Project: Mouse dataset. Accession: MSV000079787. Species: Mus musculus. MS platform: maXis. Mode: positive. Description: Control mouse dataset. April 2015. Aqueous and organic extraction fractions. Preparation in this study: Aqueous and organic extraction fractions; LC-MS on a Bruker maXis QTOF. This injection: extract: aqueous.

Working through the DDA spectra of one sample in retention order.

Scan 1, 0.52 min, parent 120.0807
(103.0529, 999) C8H7+
(120.0795, 258) C8H10N+ precursor
(104.0540, 193)
(118.0649, 177)
(92.0604, 128)
(91.0542, 116) C7H7+
(102.0443, 112)
(91.0796, 101)
(101.0723, 80)
ID: Ion formula C8H10N+; adduct and structure open. Confidence 1.00.

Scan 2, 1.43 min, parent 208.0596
(162.0545, 999) C9H8NO2+
(144.0439, 438) C9H6NO+
(134.0593, 300) C8H8NO+
(116.0488, 183) C8H6N+
(163.0582, 114)
ID: C10H10NO4+; most likely C10H9NO4 as [M+H]+. No structure assigned. Likely class: Indoles and derivatives. Confidence 0.96.
Chance of each structure for C10H9NO4 [M+H]+: 2-(7-hydroxy-2-oxo-1,3-dihydroindol-3-yl)acetic acid, O=C(O)CC1C(=O)Nc2c(O)cccc21 (0.14); 2-(6-hydroxy-2-oxo-1,3-dihydroindol-3-yl)acetic acid, O=C(O)CC1C(=O)Nc2cc(O)ccc21 (0.05); 2-(5-hydroxy-2-oxo-1,3-dihydroindol-3-yl)acetic acid, O=C(O)CC1C(=O)Nc2ccc(O)cc21 (in silico) (0.03); none of these (0.78)

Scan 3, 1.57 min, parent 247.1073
(156.0793, 999) C11H10N+
(130.0627, 276)
(129.0695, 267) C10H9+
(155.0690, 262) C8H11O3+
(170.0568, 260)
(144.0783, 211)
(132.0838, 140)
(184.0728, 140)
(174.0890, 138)
(128.0609, 122) C10H8+•
(168.0788, 119)
(120.0809, 112) C8H10N+
(161.0804, 112)
(157.0822, 109)
(154.0625, 104) C8H10O3+•
(118.0614, 102)
(160.0736, 100)
(107.0461, 98)
ID: Ion formula C13H15N2O3+; adduct and structure open. Confidence 1.00.

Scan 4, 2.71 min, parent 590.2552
(110.0706, 999) C5H8N3+
(303.1438, 503)
(590.2573, 502) C26H36N7O9+ precursor
(425.1783, 262)
(199.0699, 231) C8H11N2O4+
(397.1844, 229)
(156.0767, 177) C6H10N3O2+
(181.0591, 155)
(270.1099, 154)
(304.1456, 152)
(209.1069, 141) C14H13N2+
(213.1222, 128) C10H17N2O3+
(217.0835, 90)
(129.0994, 89)
(201.1208, 86)
(224.1096, 85)
(120.0780, 76)
(492.2254, 74)
ID: C26H36N7O9+; most likely C26H35N7O9 as [M+H]+. No structure assigned. Likely class: Polypeptides. Confidence 0.94.
Chance of each structure for C26H35N7O9 [M+H]+: CC(NC(=O)C(CO)NC(=O)C(N)CCC(=O)O)C(=O)NC(Cc1cnc[nH]1)C(=O)NC(Cc1ccccc1)C(=O)O (in silico) (0.21); none of these (0.79)

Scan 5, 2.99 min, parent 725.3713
(725.3684, 999) C40H47F2N8O3+ precursor
(414.2322, 819)
(129.1022, 738) C6H13N2O+
(217.0825, 589)
(283.1403, 552)
(216.1363, 435)
(495.2777, 389)
(234.1459, 343)
(605.2313, 334)
(159.1052, 328)
(245.1167, 320)
(186.1254, 311)
(488.1600, 311) C25H20F2N7O2+
(320.1355, 299)
(723.2996, 289)
(346.1216, 284)
(402.1862, 282)
(257.0824, 280)
ID: Level 4: C40H46F2N8O3 | [M+H]+.

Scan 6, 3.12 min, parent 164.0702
(164.0696, 999) C9H10NO2+ precursor
(122.0592, 567) C7H8NO+
(118.0643, 273) C8H8N+
(116.0486, 267) C8H6N+
(146.0588, 205) C9H8NO+
(104.0491, 180) C7H6N+
(94.0635, 159)
(162.0558, 142)
(144.0437, 124)
(123.0652, 123)
(136.0758, 106) C8H10NO+
(119.0491, 96) C8H7O+
(103.0497, 94)
(117.0529, 93)
(134.0547, 82)
(93.0556, 79)
(91.0544, 72) C7H7+
(92.0508, 72)
ID: C9H10NO2+; most likely C9H9NO2 as [M+H]+. No structure assigned. Confidence 0.92.
Chance of each structure for C9H9NO2 [M+H]+: O=C1CCc2cccc(O)c2N1 (0.24); 5-hydroxy-3,4-dihydro-2(1h)-quinolinone, O=C1CCc2c(O)cccc2N1 (0.11); O=C1CCc2cc(O)ccc2N1 (0.06); none of these (0.59)

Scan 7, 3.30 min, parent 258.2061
(240.1958, 999) C14H26NO2+
(222.1844, 466) C14H24NO+
(258.2056, 346) C14H28NO3+ precursor
(241.1976, 128)
(223.1877, 99)
ID: C14H28NO3+; most likely C14H27NO3 as [M+H]+. No structure assigned. Confidence 0.90.
Chance of each structure for C14H27NO3 [M+H]+: CC1NC(CCCCCCCC(=O)O)CCC1O (0.20); none of these (0.80)

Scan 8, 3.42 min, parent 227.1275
(121.1002, 999) C9H13+
(133.1016, 724) C10H13+
(163.1106, 619) C11H15O+
(119.0846, 582) C9H11+
(107.0850, 545) C8H11+
(137.0969, 309)
(145.0979, 294)
(109.0653, 289) C7H9O+
(135.1157, 284) C10H15+
(105.0691, 251) C8H9+
(151.1111, 240) C10H15O+
(147.1161, 235) C11H15+
(117.0670, 222)
(177.0373, 219)
(95.0857, 213) C7H11+
(149.0974, 210)
(139.0034, 197)
(107.0515, 195)
ID: Ion formula C12H19O4+; adduct and structure open. Confidence 0.97.

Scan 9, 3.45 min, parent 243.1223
(119.0850, 999) C9H11+
(137.0959, 508) C9H13O+
(133.1006, 334) C10H13+
(161.0952, 207) C11H13O+
(165.0894, 191) C10H13O2+
(179.1059, 175) C11H15O2+
(91.0532, 171) C7H7+
(117.0692, 132) C9H9+
(105.0691, 89) C8H9+
(147.0801, 87) C10H11O+
(138.1005, 85)
(120.0886, 81)
(134.1041, 56)
(125.0589, 53) C7H9O2+
(166.0932, 43)
(189.0904, 42) C12H13O2+
ID: C12H19O5+; most likely C12H18O5 as [M+H]+. No structure assigned. Confidence 0.85.

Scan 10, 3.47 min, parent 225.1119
(119.0857, 999) C9H11+
(137.0942, 596)
(161.0971, 380)
(91.0531, 320) C7H7+
(105.0692, 238) C8H9+
(167.0692, 215) C9H11O3+
(165.0927, 204)
(133.1000, 175) C10H13+
(117.0694, 167) C9H9+
(120.0869, 142)
(95.0824, 138)
(149.1010, 137)
(135.0822, 135)
(134.1027, 128)
(143.0869, 124)
(121.0964, 117)
(129.0687, 117) C10H9+
(179.1052, 117) C11H15O2+
ID: Ion formula C12H17O4+; adduct and structure open. Another ion of the same compound would help confirm this. Confidence 0.97.

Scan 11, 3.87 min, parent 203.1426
(119.0849, 999) C9H11+
(159.1155, 355) C12H15+
(129.0689, 317) C10H9+
(103.0486, 314)
(144.0934, 310) C11H12+•
(105.0708, 249)
(115.0533, 195) C9H7+
(131.0848, 166) C10H11+
(130.0714, 146)
(145.0953, 146)
(185.0463, 140)
(104.0631, 139)
(110.9750, 134)
(141.0736, 133)
(158.1086, 122) C12H14+•
(145.0570, 119)
(107.0549, 116)
(149.0719, 112)
ID: Ion formula C14H19O+; adduct and structure open. Confidence 0.98.
Chance of each structure for C14H18O [M+H]+: Jasminaldehyde, CCCCCC(C=O)=Cc1ccccc1 (0.35); 3-cyclopropyl-3-(2,4-dimethylphenyl)propanal, Cc1ccc(C(CC=O)C2CC2)c(C)c1 (0.05); 3-cyclopropyl-3-(2,5-dimethylphenyl)propanal, Cc1ccc(C)c(C(CC=O)C2CC2)c1 (0.03); none of these (0.57)

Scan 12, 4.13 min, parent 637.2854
(452.2172, 999) C25H30N3O5+
(311.1389, 567) C18H19N2O3+
(478.1960, 319) C26H28N3O6+
(453.2202, 317)
(337.1197, 253)
(166.0857, 246) C9H12NO2+
(619.2753, 238) C33H39N4O8+
(339.1328, 205) C19H19N2O4+
(312.1430, 205)
(313.1537, 164) C18H21N2O3+
(164.0703, 160) C9H10NO2+
(479.1996, 135)
(287.1383, 125) C16H19N2O3+
(338.1241, 122)
(307.1643, 117) C16H23N2O4+
(313.1179, 98) C17H17N2O4+
(593.2949, 78) C32H41N4O7+
(454.2253, 69)
ID: C33H41N4O9+; most likely C33H40N4O9 as [M+H]+. No structure assigned. Confidence 0.94.
Chance of each structure for C33H40N4O9 [M+H]+: CC1=C(CCC(=O)O)C(=Cc2[nH]c(CC3NC(=O)C(C(O)CO)=C3C)c(C)c2CCC(=O)O)N=C1C=C1NC(=O)C(C)=C1CCO (in silico) (0.06); Cc1c(C=O)[nH]c(Cc2[nH]c3c(c2C)C(=O)C(C(=O)O)C3c2[nH]c(CC3NC(=O)C(CO)C3C)c(C)c2CCC(=O)O)c1CCO (in silico) (0.04); none of these (0.90)

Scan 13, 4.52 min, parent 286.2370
(268.2271, 999) C16H30NO2+
(286.2383, 354) C16H32NO3+ precursor
(250.2163, 189) C16H28NO+
(269.2336, 174)
(252.1657, 106)
(196.1735, 94)
(266.1885, 94)
(109.0992, 85)
(251.2234, 84)
(238.1880, 79)
(219.0784, 77)
(240.0917, 75)
(149.0603, 69)
(95.0827, 66)
(168.1398, 66)
(185.1061, 66)
(199.0994, 63)
(194.1016, 63)
ID: Ion formula C16H32NO3+; adduct and structure open. Confidence 0.97.

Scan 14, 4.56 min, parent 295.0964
(267.0999, 999) C17H15O3+
(249.0897, 710) C17H13O2+
(225.0909, 615) C15H13O2+
(221.0942, 520) C16H13O+
(295.0946, 421) C18H15O4+ precursor
(173.0604, 292)
(159.0741, 258)
(277.0856, 258) C18H13O3+
(250.0953, 214)
(120.0842, 213)
(239.1055, 197) C16H15O2+
(210.0681, 196)
(226.0985, 177) C15H14O2+•
(136.0601, 170)
(207.0787, 164) C15H11O+
(277.1979, 164)
(146.0646, 157)
(137.0952, 153)
ID: Ion formula C18H15O4+; adduct and structure open. Confidence 0.99.

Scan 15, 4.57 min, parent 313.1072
(267.1015, 999) C17H15O3+
(225.0908, 529) C15H13O2+
(249.0907, 485) C17H13O2+
(221.0952, 454) C16H13O+
(295.0960, 329) C18H15O4+
(277.0866, 255)
(207.0796, 200) C15H11O+
(268.1015, 170)
(253.0857, 169) C16H13O3+
(210.0677, 160) C14H10O2+•
(173.0590, 159) C11H9O2+
(239.1044, 125) C16H15O2+
(223.0748, 100) C15H11O2+
(197.0957, 95) C14H13O+
(211.0748, 91) C14H11O2+
(250.0966, 84)
(222.0962, 84)
(193.1015, 82) C15H13+
ID: Ion formula C18H17O5+; adduct and structure open. Confidence 1.00.

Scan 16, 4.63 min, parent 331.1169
(267.1009, 999) C17H15O3+
(249.0889, 622) C17H13O2+
(225.0914, 498) C15H13O2+
(221.0956, 437) C16H13O+
(295.0946, 436) C18H15O4+
(277.0841, 359) C18H13O3+
(173.0589, 245) C11H9O2+
(107.0481, 230) C7H7O+
(210.0660, 199) C14H10O2+•
(197.0970, 192)
(239.1101, 169)
(145.0616, 157)
(268.1032, 156)
(211.0717, 131)
(203.0827, 115)
(231.0812, 109)
(161.0564, 109)
(207.0816, 107)
ID: C18H19O6+; most likely C18H18O6 as [M+H]+. No structure assigned. Confidence 0.97.

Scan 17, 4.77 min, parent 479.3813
(479.3842, 999) C28H51N2O4+ precursor
(462.3584, 662) C28H48NO4+
(461.3733, 559) C28H49N2O3+
(444.3456, 273) C28H46NO3+
(463.3608, 212)
(445.3491, 114)
(443.3591, 87) C28H47N2O2+
(147.1128, 60) C6H15N2O2+
(149.0938, 56)
(180.0981, 53)
(175.1107, 52) C12H15O+
(319.2382, 51) C19H31N2O2+
(120.0834, 43)
(130.0866, 43) C6H12NO2+
(159.1156, 42) C12H15+
(119.0846, 40) C9H11+
(135.1154, 40) C10H15+
(175.1417, 38)
ID: C28H51N2O4+; most likely C28H50N2O4 as [M+H]+. No structure assigned. Likely class: Steroids and steroid derivatives. Confidence 0.94.
Chance of each structure for C28H50N2O4 [M+H]+: CC(CCC(=O)NCCCCN)C1CCC2C3C(O)C(O)C4CC(O)CCC4(C)C3CCC12C (in silico) (0.18); none of these (0.82)

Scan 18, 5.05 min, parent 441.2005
(177.0541, 999) C10H9O3+
(145.0277, 332) C9H5O2+
(265.1536, 129) C14H21N2O3+
(178.0577, 93)
(117.0318, 55)
(146.0320, 47)
ID: Tentative: Diferuloyl putrescine (C24H28N2O6, [M+H]+), COc1cc(C=CC(=O)NCCCCNC(=O)C=Cc2ccc(O)c(OC)c2)ccc1O, or a close isomer. (Phenols)

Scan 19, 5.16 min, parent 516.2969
(126.0210, 999) C2H8NO3S+
(337.2518, 759) C24H33O+
(462.2642, 488) C26H40NO4S+
(355.2631, 460)
(159.1144, 394)
(185.1326, 327) C14H17+
(448.3467, 320)
(208.0640, 317) C7H14NO4S+
(199.1440, 308)
(227.1397, 302)
(319.2395, 289) C24H31+
(480.2771, 278) C26H42NO5S+
(163.1108, 259) C11H15O+
(516.3029, 243) C26H46NO7S+ precursor
(187.1495, 243)
(147.1158, 222) C11H15+
(213.1634, 211) C16H21+
(175.1470, 202) C13H19+
ID: C26H46NO7S+; most likely C26H45NO7S as [M+H]+. No structure assigned. Likely class: Steroids and steroid derivatives. Confidence 0.94.
Chance of each structure for C26H45NO7S [M+H]+: taurohyocholic acid, CC(CCC(=O)NCCS(=O)(=O)O)C1CCC2C3C(O)C(O)C4CC(O)CCC4(C)C3CCC12C (0.30); CC(CCC(=O)NCCS(=O)(=O)O)C1CCC2C3(O)CCC4CC(O)CCC4(C)C3CC(O)C12C (0.05); CC(CCC(=O)NCCS(=O)(=O)O)C1CCC2C3CC(O)C4CC(O)CCC4(C)C3CC(O)C12C (0.03); none of these (0.62)

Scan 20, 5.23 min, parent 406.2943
(406.2945, 999) C24H40NO4+ precursor
(388.2852, 760) C24H38NO3+
(389.2873, 185)
(353.2473, 142) C24H33O2+
(370.2726, 135) C24H36NO2+
(159.1152, 67) C12H15+
(173.1331, 58)
(354.2501, 57)
(145.0991, 55)
(157.0997, 54) C12H13+
(133.1001, 54) C10H13+
(360.2898, 54) C23H38NO2+
(147.1150, 51)
(207.1360, 50) C13H19O2+
(195.1365, 49) C12H19O2+
(135.1167, 48) C10H15+
(177.1263, 46) C12H17O+
(197.1310, 46) C15H17+
ID: Ion formula C24H40NO4+; adduct and structure open. Likely class: Steroids and steroid derivatives. Confidence 1.00.

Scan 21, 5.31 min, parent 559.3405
(461.3735, 999) C28H49N2O3+
(443.3625, 529) C25H51N2O2S+
(425.3526, 490) C25H49N2OS+
(462.3765, 341)
(479.3836, 221) C28H51N2O4+
(426.3519, 177)
(444.3647, 173)
(408.3258, 146) C25H46NOS+
(480.3870, 59)
(337.2527, 58) C21H37OS+
(463.3789, 50)
ID: C28H51N2O7S+; most likely C28H50N2O7S as [M+H]+. No structure assigned. Likely class: Steroids and steroid derivatives. Confidence 0.93.
Chance of each structure for C28H50N2O7S [M+H]+: CC(CCC(=O)NCCCCN)C1CCC2C3C(O)CC4CC(OS(=O)(=O)O)CCC4(C)C3CC(O)C12C (in silico) (0.17); CC(CCC(=O)NCCCCN)C1CCC2C3C(O)CC4CC(O)CCC4(C)C3CC(OS(=O)(=O)O)C12C (in silico) (0.04); CC(CCC(=O)NCCCCN)C1CCC2C3C(OS(=O)(=O)O)CC4CC(O)CCC4(C)C3CC(O)C12C (in silico) (0.03); none of these (0.76)

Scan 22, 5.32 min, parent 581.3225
(483.3553, 999) C28H48N2NaO3+
(484.3564, 431)
(461.3726, 156)
(485.3587, 97)
(502.3626, 94)
(425.3524, 72)
(501.3635, 72) C28H50N2NaO4+
(443.3613, 66) C26H48N2NaO2+
(462.3732, 59)
(466.3379, 50)
ID: C28H50N2NaO7S+; most likely C28H50N2O7S as [M+Na]+. No structure assigned. Likely class: Steroids and steroid derivatives. Confidence 0.91.
Chance of each structure for C28H50N2O7S [M+Na]+: CC(CCC(=O)NCCCCN)C1CCC2C3C(O)CC4CC(OS(=O)(=O)O)CCC4(C)C3CC(O)C12C (in silico) (0.13); CC(CCC(=O)NCCCCN)C1CCC2C3C(O)CC4CC(O)CCC4(C)C3CC(OS(=O)(=O)O)C12C (in silico) (0.05); CC(CCC(=O)NCCCCN)C1CCC2C3C(OS(=O)(=O)O)CC4CC(O)CCC4(C)C3CC(O)C12C (in silico) (0.04); none of these (0.78)

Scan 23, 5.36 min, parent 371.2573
(353.2478, 999) C24H33O2+
(159.1152, 369) C12H15+
(133.1002, 328) C10H13+
(157.0987, 326)
(245.1553, 307)
(211.1464, 276) C16H19+
(197.1335, 250)
(185.1319, 237) C14H17+
(147.1167, 229) C11H15+
(171.1151, 219) C13H15+
(119.0849, 215) C9H11+
(145.1050, 203)
(371.2557, 201) C24H35O3+ precursor
(252.1872, 197) C19H24+•
(227.1410, 182) C16H19O+
(129.0712, 167)
(117.0697, 163) C9H9+
(156.0899, 163)
ID: Ion formula C24H35O3+; adduct and structure open. Confidence 1.00.

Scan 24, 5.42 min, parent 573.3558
(475.3884, 999) C29H51N2O3+
(439.3681, 655) C26H51N2OS+
(457.3771, 579)
(476.3920, 458)
(440.3712, 261)
(493.3976, 242) C29H53N2O4+
(458.3787, 201)
(494.3969, 156)
(337.2515, 84) C16H37N2O3S+
(185.1637, 72) C10H21N2O+
(477.3930, 69)
(459.3864, 51)
(213.1616, 48) C16H21+
(441.3796, 47)
(422.3349, 46)
ID: C29H53N2O7S+; most likely C29H52N2O7S as [M+H]+. No structure assigned. Likely class: Steroids and steroid derivatives. Confidence 0.95.
Chance of each structure for C29H52N2O7S [M+H]+: CC(CCC(=O)NCCCCCN)C1CCC2C3C(O)CC4CC(OS(=O)(=O)O)CCC4(C)C3CC(O)C12C (in silico) (0.17); CC(CCC(=O)NCCCCCN)C1CCC2C3C(O)CC4CC(O)CCC4(C)C3CC(OS(=O)(=O)O)C12C (in silico) (0.03); none of these (0.80)

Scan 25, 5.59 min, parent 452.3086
(452.3106, 999) C24H42N3O5+ precursor
(110.0706, 416) C5H8N3+
(156.0761, 302) C6H10N3O2+
(406.3055, 293) C23H40N3O3+
(407.3048, 104)
(408.3164, 69)
(144.1015, 58) C7H14NO2+
(140.0712, 51)
(157.0784, 43)
(450.2942, 39)
(111.0726, 35)
(95.0602, 32) C5H7N2+
(245.8896, 31)
(112.0842, 27)
(145.0994, 26)
(379.2919, 25) C22H39N2O3+
(147.1156, 25) C11H15+
(161.1278, 25) C7H17N2O2+
ID: C24H42N3O5+; most likely C24H41N3O5 as [M+H]+. No structure assigned. Likely class: Carboxylic acids and derivatives. Confidence 0.91.
Chance of each structure for C24H41N3O5 [M+H]+: O=C(O)CCCCCCCCCCCCCCCCC(=O)NC(Cc1cnc[nH]1)C(=O)O (in silico) (0.12); O=C(CCCCCCCC1OC1CCCCCCCCO)NC(Cc1cnc[nH]1)C(=O)O (in silico) (0.04); none of these (0.84)

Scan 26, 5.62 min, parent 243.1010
(133.0644, 999) C9H9O+
(105.0692, 539) C8H9+
(123.0431, 527) C7H7O2+
(107.0483, 446) C7H7O+ hydroxybenzyl
(134.0675, 128)
(103.0538, 123) C8H7+
(106.0740, 84)
(131.0495, 81) C9H7O+
(121.0648, 75) C8H9O+
(149.0588, 75) C9H9O2+ from *C1COc2cc(O)ccc2C1
(95.0468, 62)
(115.0535, 62) C9H7+
(124.0474, 56)
(137.0570, 43)
ID: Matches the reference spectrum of Equol. Formula C15H14O3, ion [M+H]+, structure Oc1ccc(C2COc3cc(O)ccc3C2)cc1. Belongs to Isoflavonoids.

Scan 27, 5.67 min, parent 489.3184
(161.1319, 999) C12H17+
(173.1320, 766) C13H17+
(159.1166, 698) C12H15+
(145.1005, 513) C11H13+
(187.1465, 437) C14H19+
(131.0844, 371) C10H11+
(157.1001, 370) C12H13+
(133.1011, 335) C10H13+
(147.1164, 330) C11H15+
(175.1475, 304) C13H19+
(119.0844, 271) C9H11+
(201.1262, 265) C14H17O+
(189.1267, 260) C13H17O+
(177.1267, 252) C12H17O+
(443.3164, 250) C28H43O4+
(171.1171, 241) C13H15+
(229.1574, 233) C16H21O+
(135.1160, 222) C10H15+
ID: C29H45O6+; most likely C29H44O6 as [M+H]+. No structure assigned. Confidence 0.79.
Chance of each structure for C29H44O6 [M+H]+: CC1(C)CCC2(C(=O)O)CCC3=C(CCC4C3(C)CCC3C4(C)CC(O)C(O)C3(C)C(=O)O)C2C1 (0.28); none of these (0.72)

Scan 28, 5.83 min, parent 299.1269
(107.0484, 999) C7H7O+
(133.0644, 932) C9H9O+
(145.0635, 384) C10H9O+
(263.1038, 242)
(245.0948, 199) C18H13O+
(105.0689, 181) C8H9+
(187.0798, 128)
(134.0674, 125)
(149.0599, 118) C9H9O2+
(108.0513, 101)
(159.0792, 100) C11H11O+
(103.0540, 99)
(235.1120, 83) C17H15O+
(234.1142, 82)
(286.0501, 77)
(142.0856, 73)
(202.0779, 73)
(180.0101, 70)
ID: C18H18O4, [M+H]+: Enterolactone or an isomer (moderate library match). c1c(O)cccc1CC1COC(=O)C1Cc1cccc(O)c1. Belongs to Furanoid lignans.

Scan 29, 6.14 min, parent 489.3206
(187.1474, 999) C14H19+
(159.1161, 949) C12H15+
(175.1476, 902) C13H19+
(161.1316, 837) C12H17+
(173.1321, 765) C13H17+
(145.0997, 711) C11H13+
(185.1311, 606) C14H17+
(147.1159, 588) C11H15+
(471.3100, 553) C29H43O5+
(157.1006, 539) C12H13+
(171.1167, 519) C13H15+
(199.1471, 518) C15H19+
(453.2962, 481) C29H41O4+
(133.1003, 463) C10H13+
(201.1618, 462) C15H21+
(131.0835, 439)
(119.0847, 439) C9H11+
(191.1418, 406) C13H19O+
ID: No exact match. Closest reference: Arjungenin, CC1(C)CCC2(C(=O)O)CCC3(C)C(=CCC4C5(C)CC(O)C(O)C(C)(CO)C5CCC43C)C2C1O ([M+H-H2O]+ 487.3418), shifted by +1.9793 (+O -CH2). That gives C29H45O6+. The scaffold is a hypothesis.
